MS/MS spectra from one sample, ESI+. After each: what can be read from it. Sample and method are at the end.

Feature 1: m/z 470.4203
Major (33-100%): 470.420 [precursor],85.028 [C4H5O2+]
Moderate (8-33%): 60.081 [C3H10N+]
Minor (0-8%): 411.346 [C25H47O4+ loss of C3H9N],412.351,83.084 [C6H11+]
CAR 21:0, C28H55NO4, [M+H]+; acylcarnitine by its class-specific fragments. RT = 361 s

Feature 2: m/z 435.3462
Major (33-100%): 57.070 [C4H9+],85.101 [C6H13+]
Moderate (8-33%): 57.033 [C3H5O+],71.086,67.055 [C5H7+],100.120,111.113,239.146,83.087
Minor (0-8%): 418.298
Composition C27H47O4+; not identified further. Confidence 0.96. RT = 539 s

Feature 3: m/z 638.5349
Major (33-100%): 350.232 [C20H32NO4+],620.525 [C38H70NO5+ loss of H2O],621.527 [C38H71NO5+•]
Moderate (8-33%): 602.514 [C38H68NO4+ loss of 2 H2O],603.517 [C38H69NO4+•],351.236,368.243 [C20H34NO5+],622.529
Minor (0-8%): 344.352 [C21H46NO2+],369.246
Likely formula C38H71NO6 ([M+H]+, ion C38H72NO6+). Confidence 0.86. RT = 570 s

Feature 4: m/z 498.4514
Major (33-100%): 498.450 [precursor],85.028 [C4H5O2+]
Moderate (8-33%): 339.289 [C21H39O3+],85.102 [C6H13+],439.376 [C27H51O4+ loss of C3H9N],341.305 [C21H41O3+]
Minor (0-8%): 440.376,286.198 [C15H28NO4+],203.092,185.092
acylcarnitine; CAR 23:0; C30H59NO4; [M+H]+. The spectrum gives chain length, not branching or attachment site. RT = 420 s

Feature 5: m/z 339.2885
Major (33-100%): 71.086 [C5H11+],97.101 [C7H13+],57.070 [C4H9+],85.101 [C6H13+],339.289 [precursor],55.054 [C4H7+],67.053 [C5H7+],83.085 [C6H11+],69.069 [C5H9+],81.069 [C6H9+]
Composition C21H39O3+; not identified further. Confidence 1.00. RT = 499 s

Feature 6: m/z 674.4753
Major (33-100%): 184.073,674.476 [precursor]
Minor (0-8%): 104.106 [C5H14NO+]
[M+H]+ of PC 28:2, C36H68NO8P (rule-based lipid annotation). Only the total of carbons and double bonds is known. RT = 396 s

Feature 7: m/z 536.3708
Major (33-100%): 184.073,104.106 [C5H14NO+]
Moderate (8-33%): 536.369 [precursor]
Minor (0-8%): 185.076,518.359 [C27H53NO6P+ loss of H2O],105.109,479.269,86.096 [C5H12N+],519.361
[M+H]+ of LPC 19:1, C27H54NO7P (rule-based lipid annotation). RT = 235 s

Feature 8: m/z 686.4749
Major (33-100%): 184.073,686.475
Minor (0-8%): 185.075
Precursor ion composition C37H69NO8P+; no structure assigned. RT = 377 s

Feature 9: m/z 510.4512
Major (33-100%): 85.028 [C4H5O2+]
Moderate (8-33%): 60.081 [C3H10N+],144.137 [C8H18NO+],57.071 [C4H9+]
Minor (0-8%): 86.031,71.084,124.999,184.072
Composition C31H60NO4+; not identified further. Confidence 0.98. RT = 394 s

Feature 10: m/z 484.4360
Major (33-100%): 484.435 [precursor],85.028 [C4H5O2+]
Moderate (8-33%): 85.101 [C6H13+]
Minor (0-8%): 426.365,60.082,425.363,313.273 [C19H37O3+],272.188,184.074,468.408
acylcarnitine; CAR 22:0; C29H57NO4; [M+H]+. RT = 393 s

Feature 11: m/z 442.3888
Major (33-100%): 85.028 [C4H5O2+],442.388 [precursor]
Moderate (8-33%): 60.080 [C3H10N+]
Minor (0-8%): 184.073,383.313 [C23H43O4+ loss of C3H9N]
Level 3: CAR 19:0 | C26H51NO4 | [M+H]+. RT = 302 s

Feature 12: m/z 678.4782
Major (33-100%): 678.478 [precursor],89.059 [C4H9O2+],133.085 [C6H13O3+],661.450 [C35H65O11+ loss of NH3],184.073
Moderate (8-33%): 662.451,177.111 [C8H17O4+],291.232 [C19H31O2+],247.205 [C17H27O+],71.085 [C5H11+]
The ion is best explained as C35H68NO11+. RT = 245 s

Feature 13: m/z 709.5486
Major (33-100%): 184.073
Moderate (8-33%): 677.522 [C36H74N2O7P+ loss of CH4O],678.526
Minor (0-8%): 185.076,646.443
Lipid PC 29:0 (C37H74NO8P, [M+NH4]+); chains and positions are not fixed. Confidence 0.91. RT = 387 s

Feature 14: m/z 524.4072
Major (33-100%): 104.107 [C5H14NO+]
Moderate (8-33%): 86.097 [C5H12N+],184.073,124.998 [C2H6O4P+]
Minor (0-8%): 60.081 [C3H10N+],166.061,89.060,57.069 [C4H9+]
Composition C27H59NO6P+; not identified further. Confidence 1.00. RT = 341 s

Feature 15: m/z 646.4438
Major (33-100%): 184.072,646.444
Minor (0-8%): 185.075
Fragments are those of a phosphatidylcholine. Mass fits PC 26:2, C34H64NO8P, as [M+H]+. Only the total of carbons and double bonds is known. RT = 326 s

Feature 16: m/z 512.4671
Major (33-100%): 512.467 [precursor],85.028 [C4H5O2+]
Moderate (8-33%): 85.101 [C6H13+],60.081 [C3H10N+]
Minor (0-8%): 453.391 [C28H53O4+ loss of C3H9N],71.086 [C5H11+],454.392,57.032,99.115,83.085 [C6H11+]
Lipid: CAR 24:0 (C31H61NO4, [M+H]+). RT = 428 s

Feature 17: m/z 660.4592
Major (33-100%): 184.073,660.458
Composition C35H67NO8P+; not identified further. Confidence 0.96. RT = 354 s

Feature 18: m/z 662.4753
Major (33-100%): 662.474 [precursor]
Minor (0-8%): 184.072,350.231 [C20H32NO4+],363.213 [C21H31O5+],591.411,629.521,630.504,368.245 [C21H37O3P+•],185.081 [C9H13O4+],646.541
Lipid: PC 27:1 (C35H68NO8P, [M+H]+). RT = 574 s

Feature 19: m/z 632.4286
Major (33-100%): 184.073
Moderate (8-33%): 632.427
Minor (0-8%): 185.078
Best ion formula, uncertain: C33H63NO8P+. Another ion of the same compound would help confirm this. Confidence 0.79. RT = 304 s

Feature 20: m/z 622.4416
Major (33-100%): 184.073
Moderate (8-33%): 622.441 [precursor]
Minor (0-8%): 185.076,594.411 [C30H61NO8P+ loss of C2H4]
Fragments are those of a phosphatidylcholine. Mass fits PC 24:0, C32H64NO8P, as [M+H]+. Only the total of carbons and double bonds is known. RT = 303 s

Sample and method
Organism or sample type: Tunicata
Instrument: 6545 Q-TOF LC/MS
Preparation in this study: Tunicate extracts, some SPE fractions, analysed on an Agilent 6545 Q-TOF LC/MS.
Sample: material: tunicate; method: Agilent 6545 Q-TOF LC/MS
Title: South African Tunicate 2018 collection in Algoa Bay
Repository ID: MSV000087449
